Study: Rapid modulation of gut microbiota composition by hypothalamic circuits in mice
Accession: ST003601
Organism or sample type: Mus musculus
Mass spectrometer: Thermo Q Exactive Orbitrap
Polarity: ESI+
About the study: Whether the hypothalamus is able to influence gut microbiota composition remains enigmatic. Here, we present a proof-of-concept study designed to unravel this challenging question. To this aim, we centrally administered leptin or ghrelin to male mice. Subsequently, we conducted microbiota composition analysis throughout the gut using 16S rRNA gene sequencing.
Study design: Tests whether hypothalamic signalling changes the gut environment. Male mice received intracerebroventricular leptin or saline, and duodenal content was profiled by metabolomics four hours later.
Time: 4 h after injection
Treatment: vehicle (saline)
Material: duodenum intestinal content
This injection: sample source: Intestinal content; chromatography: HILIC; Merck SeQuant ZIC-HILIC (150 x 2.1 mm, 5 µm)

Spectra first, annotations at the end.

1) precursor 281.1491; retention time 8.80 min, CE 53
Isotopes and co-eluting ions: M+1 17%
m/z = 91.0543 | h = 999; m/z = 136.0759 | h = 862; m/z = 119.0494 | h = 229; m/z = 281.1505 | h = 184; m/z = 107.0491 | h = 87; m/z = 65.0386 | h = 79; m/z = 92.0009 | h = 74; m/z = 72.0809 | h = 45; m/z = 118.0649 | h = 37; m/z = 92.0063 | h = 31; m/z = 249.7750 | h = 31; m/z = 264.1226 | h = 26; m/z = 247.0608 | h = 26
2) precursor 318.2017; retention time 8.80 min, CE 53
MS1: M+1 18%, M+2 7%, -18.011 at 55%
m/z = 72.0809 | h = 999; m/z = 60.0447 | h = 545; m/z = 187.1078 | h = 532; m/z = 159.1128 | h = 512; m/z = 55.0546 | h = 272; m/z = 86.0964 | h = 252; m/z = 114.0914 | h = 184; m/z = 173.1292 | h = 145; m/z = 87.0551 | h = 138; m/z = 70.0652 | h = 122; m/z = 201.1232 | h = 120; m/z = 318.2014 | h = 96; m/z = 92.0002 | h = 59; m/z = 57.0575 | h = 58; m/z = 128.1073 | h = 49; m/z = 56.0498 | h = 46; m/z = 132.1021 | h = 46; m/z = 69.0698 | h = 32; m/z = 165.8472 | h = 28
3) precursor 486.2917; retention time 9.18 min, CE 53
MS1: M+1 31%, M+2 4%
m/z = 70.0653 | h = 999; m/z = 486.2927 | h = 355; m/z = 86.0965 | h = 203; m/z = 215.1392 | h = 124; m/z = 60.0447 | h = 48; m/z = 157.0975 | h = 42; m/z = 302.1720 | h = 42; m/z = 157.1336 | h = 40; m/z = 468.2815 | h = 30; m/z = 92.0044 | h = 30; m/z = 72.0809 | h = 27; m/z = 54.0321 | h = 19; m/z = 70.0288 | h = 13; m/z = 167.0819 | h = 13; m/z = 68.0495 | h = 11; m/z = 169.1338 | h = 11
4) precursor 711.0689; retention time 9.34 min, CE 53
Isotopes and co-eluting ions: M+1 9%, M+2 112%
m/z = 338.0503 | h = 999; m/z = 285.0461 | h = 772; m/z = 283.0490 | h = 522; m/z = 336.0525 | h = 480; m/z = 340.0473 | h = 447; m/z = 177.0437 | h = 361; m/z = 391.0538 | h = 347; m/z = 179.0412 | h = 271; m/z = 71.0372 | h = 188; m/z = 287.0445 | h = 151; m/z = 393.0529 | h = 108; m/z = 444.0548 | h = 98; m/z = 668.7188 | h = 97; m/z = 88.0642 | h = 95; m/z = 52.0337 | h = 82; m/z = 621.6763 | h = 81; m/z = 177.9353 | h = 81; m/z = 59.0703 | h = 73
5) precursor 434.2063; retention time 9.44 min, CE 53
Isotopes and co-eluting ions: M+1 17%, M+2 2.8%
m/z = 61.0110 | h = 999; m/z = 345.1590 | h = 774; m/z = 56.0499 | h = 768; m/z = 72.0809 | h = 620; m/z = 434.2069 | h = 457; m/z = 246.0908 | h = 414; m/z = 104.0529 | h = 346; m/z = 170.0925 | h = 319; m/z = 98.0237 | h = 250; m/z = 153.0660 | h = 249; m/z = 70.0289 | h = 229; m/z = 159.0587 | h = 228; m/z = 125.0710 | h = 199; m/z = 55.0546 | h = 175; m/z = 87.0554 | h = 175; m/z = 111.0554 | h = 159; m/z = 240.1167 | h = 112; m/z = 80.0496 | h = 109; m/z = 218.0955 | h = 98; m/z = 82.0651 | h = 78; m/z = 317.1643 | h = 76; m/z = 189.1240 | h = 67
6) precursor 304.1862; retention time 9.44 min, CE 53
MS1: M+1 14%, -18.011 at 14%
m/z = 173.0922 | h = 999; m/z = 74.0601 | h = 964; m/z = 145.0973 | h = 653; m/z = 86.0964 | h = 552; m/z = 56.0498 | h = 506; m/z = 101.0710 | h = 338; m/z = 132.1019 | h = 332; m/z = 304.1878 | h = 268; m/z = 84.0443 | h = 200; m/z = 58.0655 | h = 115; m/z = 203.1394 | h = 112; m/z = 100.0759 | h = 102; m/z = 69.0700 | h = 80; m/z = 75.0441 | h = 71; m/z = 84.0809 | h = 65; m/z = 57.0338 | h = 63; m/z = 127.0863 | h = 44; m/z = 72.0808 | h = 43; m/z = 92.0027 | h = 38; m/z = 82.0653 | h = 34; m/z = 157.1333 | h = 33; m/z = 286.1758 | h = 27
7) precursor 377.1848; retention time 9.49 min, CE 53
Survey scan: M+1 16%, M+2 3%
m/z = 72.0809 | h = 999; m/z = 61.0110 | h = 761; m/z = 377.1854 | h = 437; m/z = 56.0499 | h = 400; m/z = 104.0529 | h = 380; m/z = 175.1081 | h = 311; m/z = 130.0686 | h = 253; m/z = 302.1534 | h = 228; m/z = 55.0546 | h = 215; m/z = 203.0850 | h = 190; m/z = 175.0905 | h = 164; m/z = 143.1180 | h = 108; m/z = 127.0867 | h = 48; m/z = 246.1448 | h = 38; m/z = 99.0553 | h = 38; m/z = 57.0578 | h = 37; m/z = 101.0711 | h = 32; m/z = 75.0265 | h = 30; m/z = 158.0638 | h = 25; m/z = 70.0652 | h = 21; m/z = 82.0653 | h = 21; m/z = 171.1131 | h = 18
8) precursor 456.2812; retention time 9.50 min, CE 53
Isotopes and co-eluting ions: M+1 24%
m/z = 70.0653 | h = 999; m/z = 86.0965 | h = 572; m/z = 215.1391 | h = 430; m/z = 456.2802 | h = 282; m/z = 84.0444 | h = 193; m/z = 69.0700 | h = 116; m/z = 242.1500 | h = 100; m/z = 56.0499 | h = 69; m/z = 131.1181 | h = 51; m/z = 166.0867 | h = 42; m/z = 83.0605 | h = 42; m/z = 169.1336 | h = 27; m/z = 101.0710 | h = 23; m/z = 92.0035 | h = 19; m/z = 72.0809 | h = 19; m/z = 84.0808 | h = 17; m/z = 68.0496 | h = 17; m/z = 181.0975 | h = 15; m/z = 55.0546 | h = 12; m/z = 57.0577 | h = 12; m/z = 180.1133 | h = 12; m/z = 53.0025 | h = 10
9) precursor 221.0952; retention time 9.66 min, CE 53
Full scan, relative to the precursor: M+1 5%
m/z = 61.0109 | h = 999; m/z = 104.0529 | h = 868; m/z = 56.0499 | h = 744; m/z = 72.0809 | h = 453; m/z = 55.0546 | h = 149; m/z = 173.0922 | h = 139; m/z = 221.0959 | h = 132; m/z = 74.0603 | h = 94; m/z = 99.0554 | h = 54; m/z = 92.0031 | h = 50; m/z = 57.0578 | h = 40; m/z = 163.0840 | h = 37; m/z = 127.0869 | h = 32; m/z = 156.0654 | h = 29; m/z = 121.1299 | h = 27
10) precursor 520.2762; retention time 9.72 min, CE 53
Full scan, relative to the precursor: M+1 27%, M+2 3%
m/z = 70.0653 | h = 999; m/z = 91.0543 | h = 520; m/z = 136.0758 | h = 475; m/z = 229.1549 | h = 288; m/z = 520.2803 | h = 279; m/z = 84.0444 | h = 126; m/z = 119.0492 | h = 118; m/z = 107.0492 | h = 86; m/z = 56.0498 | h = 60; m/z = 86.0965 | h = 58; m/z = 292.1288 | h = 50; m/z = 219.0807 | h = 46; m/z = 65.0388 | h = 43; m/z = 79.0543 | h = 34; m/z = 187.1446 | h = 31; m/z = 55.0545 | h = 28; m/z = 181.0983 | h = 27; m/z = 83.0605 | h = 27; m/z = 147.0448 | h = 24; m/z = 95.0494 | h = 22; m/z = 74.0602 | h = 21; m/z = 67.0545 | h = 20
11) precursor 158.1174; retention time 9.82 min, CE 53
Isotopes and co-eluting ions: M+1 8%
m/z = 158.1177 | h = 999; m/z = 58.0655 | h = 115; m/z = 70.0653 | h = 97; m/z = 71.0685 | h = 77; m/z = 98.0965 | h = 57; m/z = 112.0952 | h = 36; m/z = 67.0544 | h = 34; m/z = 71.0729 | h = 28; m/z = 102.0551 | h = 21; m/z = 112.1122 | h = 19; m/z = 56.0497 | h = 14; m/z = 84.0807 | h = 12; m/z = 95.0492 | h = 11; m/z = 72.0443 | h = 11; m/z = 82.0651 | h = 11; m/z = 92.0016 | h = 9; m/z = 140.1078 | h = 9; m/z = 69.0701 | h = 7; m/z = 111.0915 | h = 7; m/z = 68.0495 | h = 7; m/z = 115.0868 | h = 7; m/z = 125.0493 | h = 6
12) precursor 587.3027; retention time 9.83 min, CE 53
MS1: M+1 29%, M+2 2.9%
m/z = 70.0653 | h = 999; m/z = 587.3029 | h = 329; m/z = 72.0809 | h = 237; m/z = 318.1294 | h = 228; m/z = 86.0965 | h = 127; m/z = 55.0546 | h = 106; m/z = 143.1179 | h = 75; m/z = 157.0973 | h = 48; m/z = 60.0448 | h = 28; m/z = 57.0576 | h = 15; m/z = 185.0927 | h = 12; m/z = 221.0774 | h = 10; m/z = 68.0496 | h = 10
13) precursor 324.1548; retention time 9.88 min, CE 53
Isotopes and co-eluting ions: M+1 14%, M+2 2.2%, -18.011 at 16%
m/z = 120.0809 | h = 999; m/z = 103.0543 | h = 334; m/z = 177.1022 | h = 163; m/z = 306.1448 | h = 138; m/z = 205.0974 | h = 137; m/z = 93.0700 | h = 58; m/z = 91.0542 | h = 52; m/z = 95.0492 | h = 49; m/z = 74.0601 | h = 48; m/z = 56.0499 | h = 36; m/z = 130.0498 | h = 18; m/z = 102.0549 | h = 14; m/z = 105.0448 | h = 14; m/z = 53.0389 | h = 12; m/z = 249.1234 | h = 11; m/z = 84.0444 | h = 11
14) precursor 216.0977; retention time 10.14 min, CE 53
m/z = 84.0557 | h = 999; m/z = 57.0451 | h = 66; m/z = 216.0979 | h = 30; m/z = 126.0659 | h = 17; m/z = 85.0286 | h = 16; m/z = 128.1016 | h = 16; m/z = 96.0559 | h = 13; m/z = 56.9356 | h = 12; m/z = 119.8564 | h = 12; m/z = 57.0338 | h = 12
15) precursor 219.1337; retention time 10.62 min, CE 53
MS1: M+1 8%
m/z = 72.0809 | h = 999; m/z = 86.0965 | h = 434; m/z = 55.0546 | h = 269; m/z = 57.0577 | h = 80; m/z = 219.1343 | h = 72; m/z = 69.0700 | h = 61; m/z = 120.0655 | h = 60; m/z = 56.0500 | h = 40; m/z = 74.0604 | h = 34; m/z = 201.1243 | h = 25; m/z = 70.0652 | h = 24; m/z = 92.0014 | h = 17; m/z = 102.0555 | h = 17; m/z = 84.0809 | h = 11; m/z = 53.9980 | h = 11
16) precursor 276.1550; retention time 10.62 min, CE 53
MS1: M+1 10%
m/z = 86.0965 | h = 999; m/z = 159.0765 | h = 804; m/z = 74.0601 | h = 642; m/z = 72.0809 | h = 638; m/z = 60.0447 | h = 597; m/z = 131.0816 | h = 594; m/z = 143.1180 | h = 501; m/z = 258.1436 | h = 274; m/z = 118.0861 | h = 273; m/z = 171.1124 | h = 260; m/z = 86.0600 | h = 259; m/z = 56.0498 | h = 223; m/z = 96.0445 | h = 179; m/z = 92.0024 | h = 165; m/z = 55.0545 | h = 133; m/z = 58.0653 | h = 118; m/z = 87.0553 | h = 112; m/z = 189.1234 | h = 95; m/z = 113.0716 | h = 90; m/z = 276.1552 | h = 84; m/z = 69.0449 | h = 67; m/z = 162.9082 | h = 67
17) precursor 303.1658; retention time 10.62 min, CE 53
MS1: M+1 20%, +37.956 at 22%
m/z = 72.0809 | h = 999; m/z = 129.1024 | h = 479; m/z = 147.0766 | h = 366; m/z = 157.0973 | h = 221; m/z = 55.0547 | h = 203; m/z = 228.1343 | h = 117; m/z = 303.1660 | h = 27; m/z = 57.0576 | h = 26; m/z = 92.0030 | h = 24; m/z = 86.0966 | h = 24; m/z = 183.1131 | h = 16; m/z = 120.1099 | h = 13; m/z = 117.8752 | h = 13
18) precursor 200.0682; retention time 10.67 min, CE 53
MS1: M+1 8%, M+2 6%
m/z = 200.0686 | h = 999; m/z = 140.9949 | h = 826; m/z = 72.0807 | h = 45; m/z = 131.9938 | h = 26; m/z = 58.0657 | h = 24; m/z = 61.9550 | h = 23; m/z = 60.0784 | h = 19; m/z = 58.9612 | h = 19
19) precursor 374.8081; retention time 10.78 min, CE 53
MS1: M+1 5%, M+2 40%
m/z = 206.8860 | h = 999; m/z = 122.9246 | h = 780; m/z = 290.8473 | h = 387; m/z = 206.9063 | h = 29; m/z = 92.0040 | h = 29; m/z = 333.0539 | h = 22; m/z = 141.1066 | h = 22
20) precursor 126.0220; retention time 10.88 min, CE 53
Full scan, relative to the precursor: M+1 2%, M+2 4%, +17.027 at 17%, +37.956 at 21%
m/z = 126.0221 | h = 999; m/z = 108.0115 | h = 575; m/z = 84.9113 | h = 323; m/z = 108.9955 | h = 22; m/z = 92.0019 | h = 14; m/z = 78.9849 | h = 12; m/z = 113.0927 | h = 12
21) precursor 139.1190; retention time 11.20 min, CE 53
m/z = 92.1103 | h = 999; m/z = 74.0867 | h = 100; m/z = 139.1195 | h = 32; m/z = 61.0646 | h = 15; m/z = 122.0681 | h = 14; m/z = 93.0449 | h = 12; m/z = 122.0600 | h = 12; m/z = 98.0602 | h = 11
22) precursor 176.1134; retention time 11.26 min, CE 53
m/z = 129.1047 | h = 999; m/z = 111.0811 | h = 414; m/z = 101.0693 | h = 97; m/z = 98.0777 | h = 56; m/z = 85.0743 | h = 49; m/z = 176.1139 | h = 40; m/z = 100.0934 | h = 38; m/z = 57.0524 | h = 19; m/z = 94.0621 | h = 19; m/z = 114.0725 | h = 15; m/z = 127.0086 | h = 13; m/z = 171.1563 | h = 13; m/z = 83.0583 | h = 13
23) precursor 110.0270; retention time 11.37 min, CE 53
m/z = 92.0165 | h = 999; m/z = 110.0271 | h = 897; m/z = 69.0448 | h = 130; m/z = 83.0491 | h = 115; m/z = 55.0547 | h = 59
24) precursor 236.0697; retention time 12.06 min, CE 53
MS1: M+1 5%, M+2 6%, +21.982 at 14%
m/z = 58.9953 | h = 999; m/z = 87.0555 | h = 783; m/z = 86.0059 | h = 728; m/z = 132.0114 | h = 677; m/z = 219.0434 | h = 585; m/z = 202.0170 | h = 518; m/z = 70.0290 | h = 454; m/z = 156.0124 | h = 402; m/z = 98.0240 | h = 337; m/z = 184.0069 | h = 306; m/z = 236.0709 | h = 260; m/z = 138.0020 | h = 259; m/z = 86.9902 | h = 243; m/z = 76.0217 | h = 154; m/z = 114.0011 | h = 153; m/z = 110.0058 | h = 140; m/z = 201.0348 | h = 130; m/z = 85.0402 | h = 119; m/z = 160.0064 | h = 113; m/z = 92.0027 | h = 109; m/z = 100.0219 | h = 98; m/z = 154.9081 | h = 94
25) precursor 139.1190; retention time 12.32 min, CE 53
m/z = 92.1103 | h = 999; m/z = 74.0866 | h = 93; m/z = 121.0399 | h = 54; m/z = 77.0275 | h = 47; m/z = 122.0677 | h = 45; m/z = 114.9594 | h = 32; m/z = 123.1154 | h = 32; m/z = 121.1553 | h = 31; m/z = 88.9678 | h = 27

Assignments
1 (281.1491): [M+H]+ of C14H20N2O4: Tyrosyl-Valine, CC(C)C(NC(=O)C(N)Cc1ccc(O)cc1)C(=O)O, or an isomer much like it. Likely class: Carboxylic acids and derivatives.
Chance of each structure for C14H20N2O4 [M+H]+: Tyrosyl-Valine, CC(C)C(NC(=O)C(N)Cc1ccc(O)cc1)C(=O)O: 0.97; not listed: 0.03
2 (318.2017): C14H28N3O5+; most likely C14H27N3O5 as [M+H]+. No structure assigned.
Chance of each structure for C14H27N3O5 [M+H]+: Ser-Val-Leu, CC(C)CC(NC(=O)C(NC(=O)C(N)CO)C(C)C)C(=O)O: 0.12; Ser-Leu-Val, CC(C)CC(NC(=O)C(N)CO)C(=O)NC(C(=O)O)C(C)C: 0.06; Ser-Val-Ile, CCC(C)C(NC(=O)C(NC(=O)C(N)CO)C(C)C)C(=O)O: 0.04; not listed: 0.78
3 (486.2917): Assigned ions: 302.1720 C13H24N3O5+, 215.1392 C10H19N2O3+, 157.0975 C7H13N2O2+, 86.0965 C5H12N+, 70.0653 C4H8N+, 60.0447 C2H6NO+. C22H40N5O7+; most likely C22H39N5O7 as [M+H]+. No structure assigned. Confidence 0.93.
Chance of each structure for C22H39N5O7 [M+H]+: CC(C)CC(NC(=O)C(C)N)C(=O)NC(CO)C(=O)N1CCCC1C(=O)NC(C(=O)O)C(C)C (in silico): 0.06; CC(C)CC(N)C(=O)NC(C)C(=O)NC(CO)C(=O)N1CCCC1C(=O)NC(C(=O)O)C(C)C (in silico): 0.06; not listed: 0.88
4 (711.0689): Unassigned.
5 (434.2063): C17H32N5O6S+; most likely C17H31N5O6S as [M+H]+. No structure assigned. Likely class: Carboxylic acids and derivatives. Confidence 0.99.
Chance of each structure for C17H31N5O6S [M+H]+: CSCCC(NC(=O)C(N)CC(N)=O)C(=O)NC(C(=O)NC(C)C(=O)O)C(C)C (in silico): 0.18; not listed: 0.82
6 (304.1862): C13H26N3O5+; most likely C13H25N3O5 as [M+H]+. No structure assigned. Confidence 0.98.
Chance of each structure for C13H25N3O5 [M+H]+: Thr-Ala-Ile, CCC(C)C(NC(=O)C(C)NC(=O)C(N)C(C)O)C(=O)O: 0.26; Thr-Ala-Leu, CC(C)CC(NC(=O)C(C)NC(=O)C(N)C(C)O)C(=O)O: 0.09; not listed: 0.65
7 (377.1848): C15H29N4O5S+; most likely C15H28N4O5S as [M+H]+. No structure assigned. Confidence 0.96.
Chance of each structure for C15H28N4O5S [M+H]+: CSCCC(N)C(=O)NC(C)C(=O)NC(C(=O)NCC(=O)O)C(C)C (in silico): 0.20; not listed: 0.80
8 (456.2812): Ion formula C21H38N5O6+; adduct and structure open.
9 (221.0952): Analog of met-val (CSCCC(N)C(=O)NC(C(=O)O)C(C)C); mass difference -28.0313, -C2H4. So [M+H]+ of C8H16N2O3S. The formula is firmer than the structure.
10 (520.2762): Fragment formulas: 229.1549 C11H21N2O3+, 136.0758 C8H10NO+, 91.0543 C7H7+, 70.0653 C4H8N+. C25H38N5O7+; most likely C25H37N5O7 as [M+H]+. No structure assigned. Confidence 0.99.
11 (158.1174): Ion formula C8H16NO2+; adduct and structure open. Confidence 0.98.
12 (587.3027): C25H43N6O10+; most likely C25H42N6O10 as [M+H]+. No structure assigned. Confidence 1.00.
13 (324.1548): C15H22N3O5+; most likely C15H21N3O5 as [M+H]+. No structure assigned. Confidence 0.99.
Chance of each structure for C15H21N3O5 [M+H]+: Gly-Phe-Thr, CC(O)C(NC(=O)C(Cc1ccccc1)NC(=O)CN)C(=O)O: 0.28; not listed: 0.72
14 (216.0977): C8H14N3O4+; most likely C8H13N3O4 as [M+H]+. No structure assigned.
Chance of each structure for C8H13N3O4 [M+H]+: 5-aminoimidazole ribonucleoside, Nc1cncn1C1OC(CO)C(O)C1O: 0.10; 2-(hydroxymethyl)-5-(1H-1,2,4-triazin-2-yl)oxolane-3,4-diol, OCC1OC(N2C=NC=CN2)C(O)C1O: 0.09; Nc1cn(C2OC(CO)C(O)C2O)cn1 (in silico): 0.04; not listed: 0.77
15 (219.1337): Ion formula C9H19N2O4+; adduct and structure open.
16 (276.1550): C11H22N3O5+; most likely C11H21N3O5 as [M+H]+. No structure assigned. Confidence 0.98.
Chance of each structure for C11H21N3O5 [M+H]+: Gly-Thr-Val, CC(C)C(NC(=O)C(NC(=O)CN)C(C)O)C(=O)O: 0.29; Ser-Ala-Val, CC(NC(=O)C(N)CO)C(=O)NC(C(=O)O)C(C)C: 0.13; Ala-Ser-Val, CC(N)C(=O)NC(CO)C(=O)NC(C(=O)O)C(C)C: 0.03; not listed: 0.55
17 (303.1658): Fragments: 228.1343 C10H18N3O3+, 157.0973 C7H13N2O2+, 147.0766 C5H11N2O3+, 129.1024 C6H13N2O+, 72.0809 C4H10N+, 55.0547 C4H7+. C12H23N4O5+; most likely C12H22N4O5 as [M+H]+. No structure assigned. Confidence 0.99.
18 (200.0682): Ion formula C7H15KNO3+; adduct and structure open. Likely class: Organonitrogen compounds. This ion alone may not settle the call. Confidence 0.95.
19 (374.8081): No confident match or formula.
20 (126.0220): Ion formula C2H8NO3S+; adduct and structure open. Likely class: Organic sulfonic acids and derivatives. Possibly formed in the source.
21 (139.1190): No confident match or formula.
22 (176.1134): Unassigned.
23 (110.0270): C2H8NO2S+; most likely C2H7NO2S as [M+H]+. No structure assigned.
Chance of each structure for C2H7NO2S [M+H]+: Hypotaurine, NCCS(=O)O: 0.21; C=S(=O)(O)NC: 0.03; not listed: 0.76
24 (236.0697): Fragments: 87.0555 C3H7N2O+, 86.0059 C3H4NS+, 58.9953 C2H3S+. C7H14N3O4S+; most likely C7H13N3O4S as [M+H]+. No structure assigned. Confidence 0.71.
Chance of each structure for C7H13N3O4S [M+H]+: Asn-Cys, NC(=O)CC(N)C(=O)NC(CS)C(=O)O: 0.39; Cysteinyl-Asparagine, NC(=O)CC(NC(=O)C(N)CS)C(=O)O: 0.07; not listed: 0.54
25 (139.1190): Unassigned.
